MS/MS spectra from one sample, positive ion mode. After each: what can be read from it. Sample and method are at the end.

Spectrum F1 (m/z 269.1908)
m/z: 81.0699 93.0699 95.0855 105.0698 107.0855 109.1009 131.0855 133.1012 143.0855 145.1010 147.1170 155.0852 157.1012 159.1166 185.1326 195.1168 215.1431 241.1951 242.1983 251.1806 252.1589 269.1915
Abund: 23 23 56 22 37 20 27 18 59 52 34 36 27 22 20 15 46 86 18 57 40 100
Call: The ion is C19H25O+. Retention time: 156 s.
Fragment ions: 81.0699: C6H9+ (loss of C13H16O) | 93.0699: C7H9+ (loss of C12H16O) | 95.0855: C7H11+ (loss of C12H14O) | 105.0698: C8H9+ (loss of C11H16O) | 107.0855: C8H11+ (loss of C11H14O) | 109.1009: C8H13+ (loss of C11H12O) | 131.0855: C10H11+ (loss of C9H14O) | 133.1012: C10H13+ (loss of C9H12O) | 143.0855: C11H11+ (loss of C8H14O) | 145.1010: C11H13+ (loss of C8H12O) | 147.1170: C11H15+ (loss of C8H10O) | 155.0852: C12H11+ (loss of C7H14O) | 157.1012: C12H13+ (loss of C7H12O) | 159.1166: C12H15+ (loss of C7H10O) | 185.1326: C14H17+ (loss of C5H8O) | 195.1168: C15H15+ (loss of C4H10O) | 215.1431: C15H19O+ (loss of C4H6) | 241.1951: C18H25+ (loss of CO) | 251.1806: C19H23+ (loss of H2O) | 269.1915: precursor

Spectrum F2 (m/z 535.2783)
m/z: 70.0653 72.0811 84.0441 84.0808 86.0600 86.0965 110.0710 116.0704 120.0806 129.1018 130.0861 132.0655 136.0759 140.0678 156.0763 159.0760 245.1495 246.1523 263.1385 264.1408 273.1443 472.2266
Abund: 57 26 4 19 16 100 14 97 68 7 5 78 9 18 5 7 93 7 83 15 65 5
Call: Likely formula C26H38N4O8 ([M+H]+, ion C26H39N4O8+). Retention time: 158 s.
Fragment ions: 70.0653: C4H8N+ | 72.0811: C4H10N+ | 84.0441: C4H6NO+ | 84.0808: C5H10N+ | 86.0600: C4H8NO+ | 86.0965: C5H12N+ | 110.0710: C5H8N3+ | 116.0704: C5H10NO2+ | 120.0806: C8H10N+ | 129.1018: C6H13N2O+ | 130.0861: C6H12NO2+ | 132.0655: C5H10NO3+ | 136.0759: C8H10NO+ | 156.0763: C6H10N3O2+ | 159.0760: C6H11N2O3+ | 245.1495: C11H21N2O4+ | 263.1385: C14H19N2O3+ | 273.1443: C12H21N2O5+

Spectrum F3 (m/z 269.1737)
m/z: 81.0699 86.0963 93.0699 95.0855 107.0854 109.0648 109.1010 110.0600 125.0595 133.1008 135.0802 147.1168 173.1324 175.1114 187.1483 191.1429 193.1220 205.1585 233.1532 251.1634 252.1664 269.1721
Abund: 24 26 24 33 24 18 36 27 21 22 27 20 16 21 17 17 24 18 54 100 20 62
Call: No confident match or formula. Retention time: 138 s.

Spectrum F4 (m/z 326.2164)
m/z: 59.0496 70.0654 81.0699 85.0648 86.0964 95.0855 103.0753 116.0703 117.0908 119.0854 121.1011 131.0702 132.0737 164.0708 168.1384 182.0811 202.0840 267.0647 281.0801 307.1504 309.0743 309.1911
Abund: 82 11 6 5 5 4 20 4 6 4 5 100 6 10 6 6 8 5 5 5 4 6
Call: Likely formula C14H28O7 ([M+NH4]+, ion C14H32NO7+). Retention time: 160 s.
Fragment ions: 59.0496: C3H7O+ | 81.0699: C6H9+ | 85.0648: C5H9O+ | 95.0855: C7H11+ | 103.0753: C5H11O2+ | 117.0908: C6H13O2+ | 119.0854: C9H11+ | 121.1011: C9H13+ | 131.0702: C6H11O3+ (loss of C8H21NO4) | 164.0708: C9H10NO2+ (loss of C5H22O5) | 168.1384: C10H18NO+ (loss of C4H14O6) | 309.1911: C14H29O7+ (loss of NH3)

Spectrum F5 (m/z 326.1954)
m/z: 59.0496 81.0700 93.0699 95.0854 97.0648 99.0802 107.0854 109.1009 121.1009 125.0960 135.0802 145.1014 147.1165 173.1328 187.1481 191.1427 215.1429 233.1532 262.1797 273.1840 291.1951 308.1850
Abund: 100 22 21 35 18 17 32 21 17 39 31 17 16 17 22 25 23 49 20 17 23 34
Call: The ion is C17H28NO5+. Retention time: 175 s.
Fragment ions: 59.0496: C3H7O+ | 81.0700: C6H9+ | 93.0699: C7H9+ | 95.0854: C7H11+ | 97.0648: C6H9O+ | 99.0802: C6H11O+ | 107.0854: C8H11+ | 109.1009: C8H13+ | 121.1009: C9H13+ | 125.0960: C8H13O+ | 135.0802: C9H11O+ (loss of C8H17NO4) | 145.1014: C11H13+ (loss of C6H15NO5) | 147.1165: C11H15+ (loss of C6H13NO5) | 173.1328: C13H17+ (loss of C4H11NO5) | 187.1481: C14H19+ (loss of C3H9NO5) | 191.1427: C13H19O+ (loss of C4H9NO4) | 215.1429: C15H19O+ (loss of C2H9NO4) | 233.1532: C15H21O2+ (loss of C2H7NO3) | 262.1797: C16H24NO2+ (loss of CH2O2 + H2O) | 308.1850: C17H26NO4+ (loss of H2O)

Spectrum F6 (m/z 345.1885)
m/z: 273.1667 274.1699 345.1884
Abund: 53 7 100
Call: Likely formula C15H30O7 ([M+Na]+, ion C15H30NaO7+). Retention time: 175 s.
Candidates for C15H30O7 [M+Na]+, with the chance of each: CC(O)COC(C)COC(C)COC(C)COCCC(=O)O 0.22 | CC(O)COC(C)COC(C)COC(C)COC(C)C(=O)O (in silico) 0.12 | CCCCOCCOCCOCCOCCOCCC(=O)O 0.07 | none of these 0.59
Fragment ions: 273.1667: C12H26NaO5+ (loss of C3H4O2) | 345.1884: precursor

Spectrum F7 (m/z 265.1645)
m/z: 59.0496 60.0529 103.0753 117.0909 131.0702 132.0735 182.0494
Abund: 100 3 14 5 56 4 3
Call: Likely formula C12H24O6 ([M+H]+, ion C12H25O6+). Retention time: 149 s.
Candidates for C12H24O6 [M+H]+, with the chance of each: CC(O)COC(C)COC(C)COC(C)C(=O)O (in silico) 0.16 | 2-[2-(2-hydroxypropoxy)propoxy]propyl 2-hydroxypropanoate, CC(O)COC(C)COC(C)COC(=O)C(C)O 0.11 | CC(CO)OCC(C)OCC(C)OCC(O)C=O 0.03 | none of these 0.70
Fragment ions: 59.0496: C3H7O+ | 103.0753: C5H11O2+ (loss of C7H14O4) | 117.0909: C6H13O2+ (loss of C6H12O4) | 131.0702: C6H11O3+ (loss of C6H14O3)

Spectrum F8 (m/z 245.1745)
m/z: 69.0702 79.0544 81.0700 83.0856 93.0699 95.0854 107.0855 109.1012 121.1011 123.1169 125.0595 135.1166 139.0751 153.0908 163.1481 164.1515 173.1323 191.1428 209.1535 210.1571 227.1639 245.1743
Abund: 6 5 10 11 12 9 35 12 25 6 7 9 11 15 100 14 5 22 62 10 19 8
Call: Level 3: related to the [M+H]+ ion of 3-hydroxylauric acid, CCCCCCCCCC(O)CC(=O)O, with +CO (+27.9949 Da). Likely C13H24O4, observed as [M+H]+. The formula is firmer than the structure. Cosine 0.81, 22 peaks. Retention time: 145 s.
Fragment ions: 79.0544: C6H7+ (loss of C7H18O4) | 81.0700: C6H9+ (loss of C7H16O4) | 83.0856: C6H11+ (loss of C7H14O4) | 93.0699: C7H9+ (loss of C6H16O4) | 95.0854: C7H11+ (loss of C6H14O4) | 107.0855: C8H11+ (loss of C5H14O4) | 109.1012: C8H13+ (loss of C5H12O4) | 121.1011: C9H13+ (loss of C4H12O4) | 123.1169: C9H15+ (loss of C4H10O4) | 125.0595: C7H9O2+ (loss of C6H16O2) | 135.1166: C10H15+ (loss of C3H10O4) | 163.1481: C12H19+ (loss of CH6O4) | 191.1428: C13H19O+ (loss of 3 H2O) | 209.1535: C13H21O2+ (loss of 2 H2O) | 227.1639: C13H23O3+ (loss of H2O) | 245.1743: precursor

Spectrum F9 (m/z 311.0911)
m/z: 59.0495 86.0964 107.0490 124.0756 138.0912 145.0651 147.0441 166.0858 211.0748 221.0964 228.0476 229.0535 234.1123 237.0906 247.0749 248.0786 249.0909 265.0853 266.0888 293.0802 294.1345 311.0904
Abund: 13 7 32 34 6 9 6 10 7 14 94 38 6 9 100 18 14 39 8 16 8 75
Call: The ion is C18H15O5+. Retention time: 161 s.
Fragment ions: 59.0495: C3H7O+ | 107.0490: C7H7O+ | 145.0651: C10H9O+ (loss of C8H6O4) | 147.0441: C9H7O2+ (loss of C9H8O3) | 211.0748: C14H11O2+ (loss of C4H4O3) | 221.0964: C16H13O+ (loss of C2H2O4) | 237.0906: C16H13O2+ (loss of C2H2O3) | 247.0749: C17H11O2+ (loss of CH2O2 + H2O) | 249.0909: C17H13O2+ (loss of CH2O3) | 265.0853: C17H13O3+ (loss of CH2O2) | 293.0802: C18H13O4+ (loss of H2O) | 311.0904: precursor

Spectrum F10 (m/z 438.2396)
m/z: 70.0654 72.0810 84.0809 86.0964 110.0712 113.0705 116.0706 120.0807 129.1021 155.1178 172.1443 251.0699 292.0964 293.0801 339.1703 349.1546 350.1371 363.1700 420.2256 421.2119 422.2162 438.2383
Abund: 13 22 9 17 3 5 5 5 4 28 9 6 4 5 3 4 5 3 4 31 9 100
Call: Tentative: Lunarine (C25H31N3O4, [M+H]+), O=C1CCC23C=CC(=O)NCCCCNCCCNC(=O)C=Cc4ccc(c2c4)OC3C1, or a close isomer. Belongs to Coumarans. Retention time: 135 s.
Fragment ions: 70.0654: C4H8N+ | 72.0810: C4H10N+ | 84.0809: C5H10N+ | 113.0705: C5H9N2O+ | 155.1178: C8H15N2O+ | 172.1443: C8H18N3O+ | 251.0699: C16H11O3+ (loss of C9H21N3O) | 292.0964: C18H14NO3+ (loss of C7H18N2O) | 293.0801: C18H13O4+ (loss of C7H19N3) | 339.1703: C20H23N2O3+ (loss of C5H9NO) | 349.1546: C21H21N2O3+ (loss of C4H11NO) | 350.1371: C21H20NO4+ (loss of C4H12N2) | 363.1700: C22H23N2O3+ (loss of C3H9NO) | 420.2256: C25H30N3O3+ (loss of H2O) | 421.2119: C25H29N2O4+ (loss of NH3) | 438.2383: precursor

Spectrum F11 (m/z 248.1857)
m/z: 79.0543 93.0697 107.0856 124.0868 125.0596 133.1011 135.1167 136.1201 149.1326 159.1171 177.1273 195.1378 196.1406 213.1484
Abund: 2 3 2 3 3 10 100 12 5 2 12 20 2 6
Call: Likely formula C12H22O4 ([M+NH4]+, ion C12H26NO4+). Retention time: 134 s.
Fragment ions: 133.1011: C10H13+ (loss of C2H13NO4) | 135.1167: C10H15+ (loss of C2H11NO4) | 149.1326: C11H17+ (loss of CH9NO4) | 177.1273: C12H17O+ (loss of H9NO3) | 195.1378: C12H19O2+ (loss of 2 H2O + NH3) | 213.1484: C12H21O3+ (loss of H2O + NH3)

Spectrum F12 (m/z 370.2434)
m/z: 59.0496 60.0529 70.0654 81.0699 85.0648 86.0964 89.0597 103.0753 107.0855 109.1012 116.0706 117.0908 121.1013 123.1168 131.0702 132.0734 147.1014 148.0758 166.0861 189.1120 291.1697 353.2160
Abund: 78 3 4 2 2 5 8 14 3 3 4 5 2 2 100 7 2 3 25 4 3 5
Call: The ion is C16H36NO8+. Retention time: 166 s.
Fragment ions: 59.0496: C3H7O+ | 89.0597: C4H9O2+ | 103.0753: C5H11O2+ | 117.0908: C6H13O2+ | 131.0702: C6H11O3+ | 166.0861: C9H12NO2+ | 353.2160: C16H33O8+ (loss of NH3)

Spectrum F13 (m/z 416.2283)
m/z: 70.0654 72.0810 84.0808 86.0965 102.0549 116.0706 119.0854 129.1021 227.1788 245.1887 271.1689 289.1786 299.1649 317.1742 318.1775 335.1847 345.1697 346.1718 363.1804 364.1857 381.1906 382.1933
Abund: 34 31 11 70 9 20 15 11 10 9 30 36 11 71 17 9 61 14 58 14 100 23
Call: The ion is C20H34NO8+. Likely class: Carboxylic acids and derivatives. Retention time: 130 s.
Fragment ions: 119.0854: C9H11+ | 227.1788: C17H23+ (loss of C3H11NO8) | 245.1887: C17H25O+ (loss of C3H9NO7) | 271.1689: C18H23O2+ (loss of C2H11NO6) | 289.1786: C18H25O3+ (loss of C2H9NO5) | 299.1649: C19H23O3+ (loss of CH11NO5) | 317.1742: C19H25O4+ (loss of CH9NO4) | 335.1847: C19H27O5+ (loss of CH7NO3) | 345.1697: C20H25O5+ (loss of H9NO3) | 363.1804: C20H27O6+ (loss of 2 H2O + NH3) | 381.1906: C20H29O7+ (loss of H2O + NH3)

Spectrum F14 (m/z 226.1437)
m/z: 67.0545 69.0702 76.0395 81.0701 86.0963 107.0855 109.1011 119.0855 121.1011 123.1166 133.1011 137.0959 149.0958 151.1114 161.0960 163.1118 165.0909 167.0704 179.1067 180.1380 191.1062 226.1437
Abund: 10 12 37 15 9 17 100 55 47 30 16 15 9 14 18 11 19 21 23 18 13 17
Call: The ion is C12H20NO3+. Likely class: Carboxylic acids and derivatives. Retention time: 140 s.
Candidates for C12H19NO3 [M+H]+, with the chance of each: 2-(3,7-dimethylocta-2,6-dienoylamino)acetic acid, CC(C)=CCCC(C)=CC(=O)NCC(=O)O (in silico) 0.12 | (2-amino-2-oxoethyl) 3,7-dimethylocta-2,6-dienoate, CC(C)=CCCC(C)=CC(=O)OCC(N)=O 0.03 | 2-(2-aminoacetyl)-3,7-dimethylocta-2,6-dienoic acid, CC(C)=CCCC(C)=C(C(=O)O)C(=O)CN 0.03 | none of these 0.82
Fragment ions: 67.0545: C5H7+ (loss of C7H13NO3) | 69.0702: C5H9+ (loss of C7H11NO3) | 76.0395: C2H6NO2+ (loss of C10H14O) | 81.0701: C6H9+ (loss of C6H11NO3) | 86.0963: C5H12N+ (loss of C7H8O3) | 107.0855: C8H11+ (loss of C4H9NO3) | 109.1011: C8H13+ (loss of C4H7NO3) | 119.0855: C9H11+ (loss of C3H9NO3) | 121.1011: C9H13+ (loss of C3H7NO3) | 123.1166: C9H15+ (loss of C3H5NO3) | 133.1011: C10H13+ (loss of C2H7NO3) | 137.0959: C9H13O+ (loss of C3H7NO2) | 149.0958: C10H13O+ (loss of C2H7NO2) | 151.1114: C10H15O+ (loss of C2H5NO2) | 161.0960: C11H13O+ (loss of CH7NO2) | 163.1118: C11H15O+ (loss of CH5NO2) | 165.0909: C10H13O2+ (loss of C2H7NO) | 167.0704: C9H11O3+ (loss of C3H9N) | 179.1067: C11H15O2+ (loss of CH5NO) | 180.1380: C11H18NO+ (loss of CH2O2) | 191.1062: C12H15O2+ (loss of H2O + NH3) | 226.1437: precursor

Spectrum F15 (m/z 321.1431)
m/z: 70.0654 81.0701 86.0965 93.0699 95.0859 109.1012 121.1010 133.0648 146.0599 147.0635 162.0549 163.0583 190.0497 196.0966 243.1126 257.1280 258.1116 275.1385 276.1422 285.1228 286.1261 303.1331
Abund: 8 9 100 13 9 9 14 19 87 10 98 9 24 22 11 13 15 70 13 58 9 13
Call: Likely formula C16H20N2O5 ([M+H]+, ion C16H21N2O5+). Likely class: Carboxylic acids and derivatives. Retention time: 161 s.
Fragment ions: 70.0654: C4H8N+ | 81.0701: C6H9+ | 86.0965: C5H12N+ | 93.0699: C7H9+ | 95.0859: C7H11+ | 109.1012: C8H13+ | 121.1010: C9H13+ | 133.0648: C9H9O+ (loss of C7H12N2O4) | 146.0599: C9H8NO+ (loss of C7H13NO4) | 162.0549: C9H8NO2+ (loss of C7H13NO3) | 190.0497: C10H8NO3+ (loss of C6H13NO2) | 196.0966: C10H14NO3+ (loss of C6H7NO2) | 243.1126: C14H15N2O2+ (loss of C2H6O3) | 257.1280: C15H17N2O2+ (loss of CH2O2 + H2O) | 258.1116: C15H16NO3+ (loss of CH5NO2) | 275.1385: C15H19N2O3+ (loss of CH2O2) | 285.1228: C16H17N2O3+ (loss of 2 H2O) | 303.1331: C16H19N2O4+ (loss of H2O)

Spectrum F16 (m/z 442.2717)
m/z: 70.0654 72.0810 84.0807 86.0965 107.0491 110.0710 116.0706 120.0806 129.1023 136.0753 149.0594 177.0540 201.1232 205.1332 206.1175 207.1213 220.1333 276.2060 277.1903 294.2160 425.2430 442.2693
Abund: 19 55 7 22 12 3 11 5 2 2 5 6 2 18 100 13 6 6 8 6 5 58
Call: Likely formula C25H35N3O4 ([M+H]+, ion C25H36N3O4+). Likely class: Phenols. Retention time: 138 s.
Candidates for C25H35N3O4 [M+H]+, with the chance of each: NCCCCN(CCCNC(=O)CCc1ccc(O)cc1)C(=O)CCc1ccc(O)cc1 (in silico) 0.17 | O=C(CCc1ccc(O)cc1)NCCCCNCCCNC(=O)CCc1ccc(O)cc1 (in silico) 0.03 | none of these 0.80
Fragment ions: 70.0654: C4H8N+ | 72.0810: C4H10N+ | 84.0807: C5H10N+ | 86.0965: C5H12N+ | 107.0491: C7H7O+ | 116.0706: C5H10NO2+ | 120.0806: C8H10N+ | 149.0594: C9H9O2+ | 177.0540: C10H9O3+ | 205.1332: C12H17N2O+ | 206.1175: C12H16NO2+ | 220.1333: C13H18NO2+ | 276.2060: C16H26N3O+ (loss of C9H10O3) | 277.1903: C16H25N2O2+ (loss of C9H11NO2) | 294.2160: C16H28N3O2+ (loss of C9H8O2) | 425.2430: C25H33N2O4+ (loss of NH3) | 442.2693: precursor

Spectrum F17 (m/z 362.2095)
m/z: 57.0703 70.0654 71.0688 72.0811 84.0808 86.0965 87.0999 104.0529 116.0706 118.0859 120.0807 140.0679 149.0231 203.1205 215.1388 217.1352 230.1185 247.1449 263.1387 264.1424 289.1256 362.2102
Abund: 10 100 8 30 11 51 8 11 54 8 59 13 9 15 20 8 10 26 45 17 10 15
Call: Likely formula C19H27N3O4 ([M+H]+, ion C19H28N3O4+). Likely class: Carboxylic acids and derivatives. Retention time: 137 s.
Candidates for C19H27N3O4 [M+H]+, with the chance of each: NCCCCC(=O)NC(Cc1ccccc1)C(=O)N1CCCC1C(=O)O (in silico) 0.17 | Val-Phe-Pro, CC(C)C(N)C(=O)NC(Cc1ccccc1)C(=O)N1CCCC1C(=O)O 0.04 | none of these 0.79
Fragment ions: 57.0703: C4H9+ | 70.0654: C4H8N+ | 72.0811: C4H10N+ | 84.0808: C5H10N+ | 86.0965: C5H12N+ | 116.0706: C5H10NO2+ | 118.0859: C5H12NO2+ | 120.0807: C8H10N+ | 149.0231: C8H5O3+ | 215.1388: C10H19N2O3+ (loss of C9H9NO) | 230.1185: C14H16NO2+ (loss of C5H12N2O2) | 247.1449: C14H19N2O2+ (loss of C5H9NO2) | 263.1387: C14H19N2O3+ (loss of C5H9NO) | 362.2102: precursor

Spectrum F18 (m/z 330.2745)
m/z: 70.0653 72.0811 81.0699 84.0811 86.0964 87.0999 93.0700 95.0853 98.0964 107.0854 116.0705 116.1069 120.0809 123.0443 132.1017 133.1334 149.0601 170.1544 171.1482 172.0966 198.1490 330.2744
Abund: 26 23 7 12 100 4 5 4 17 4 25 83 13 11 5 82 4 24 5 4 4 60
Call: Likely formula C17H35N3O3 ([M+H]+, ion C17H36N3O3+). Likely class: Carboxylic acids and derivatives. Retention time: 142 s.
Fragment ions: 70.0653: C4H8N+ | 72.0811: C4H10N+ | 81.0699: C6H9+ | 84.0811: C5H10N+ | 86.0964: C5H12N+ | 93.0700: C7H9+ | 95.0853: C7H11+ | 98.0964: C6H12N+ | 116.0705: C5H10NO2+ | 116.1069: C6H14NO+ | 120.0809: C8H10N+ | 123.0443: C7H7O2+ | 132.1017: C6H14NO2+ (loss of C11H22N2O) | 133.1334: C6H17N2O+ (loss of C11H19NO2) | 149.0601: C9H9O2+ (loss of C8H27N3O) | 170.1544: C10H20NO+ (loss of C7H16N2O2) | 171.1482: C9H19N2O+ (loss of C8H17NO2) | 330.2744: precursor

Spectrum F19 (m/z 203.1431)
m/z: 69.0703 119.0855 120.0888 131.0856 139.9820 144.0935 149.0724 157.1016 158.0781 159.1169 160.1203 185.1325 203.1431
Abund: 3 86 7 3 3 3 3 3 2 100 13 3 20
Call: The ion is C14H19O+. Retention time: 148 s.
Fragment ions: 119.0855: C9H11+ (loss of C5H8O) | 159.1169: C12H15+ (loss of C2H4O) | 203.1431: precursor

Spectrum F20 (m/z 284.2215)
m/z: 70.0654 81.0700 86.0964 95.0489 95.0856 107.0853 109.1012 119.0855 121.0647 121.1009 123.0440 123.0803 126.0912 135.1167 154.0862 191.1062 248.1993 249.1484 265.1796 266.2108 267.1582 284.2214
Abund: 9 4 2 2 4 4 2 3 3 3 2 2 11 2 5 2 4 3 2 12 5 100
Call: Likely formula C16H29NO3 ([M+H]+, ion C16H30NO3+). Retention time: 155 s.
Fragment ions: 70.0654: C4H8N+ | 81.0700: C6H9+ | 86.0964: C5H12N+ (loss of C11H18O3) | 95.0489: C6H7O+ (loss of C10H23NO2) | 95.0856: C7H11+ (loss of C9H19NO3) | 107.0853: C8H11+ (loss of C8H19NO3) | 109.1012: C8H13+ (loss of C8H17NO3) | 119.0855: C9H11+ (loss of C7H19NO3) | 121.0647: C8H9O+ (loss of C8H21NO2) | 121.1009: C9H13+ (loss of C7H17NO3) | 123.0440: C7H7O2+ (loss of C9H23NO) | 123.0803: C8H11O+ (loss of C8H19NO2) | 126.0912: C7H12NO+ (loss of C9H18O2) | 135.1167: C10H15+ (loss of C6H15NO3) | 154.0862: C8H12NO2+ (loss of C8H18O) | 248.1993: C16H26NO+ (loss of 2 H2O) | 266.2108: C16H28NO2+ (loss of H2O) | 284.2214: precursor

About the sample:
Organism or sample type: Mus musculus
Instrument: Q Exactive
Method: C18 UHPLC, Q Exactive, positive mode
Material: feces
Strain: C57BL/6N
Data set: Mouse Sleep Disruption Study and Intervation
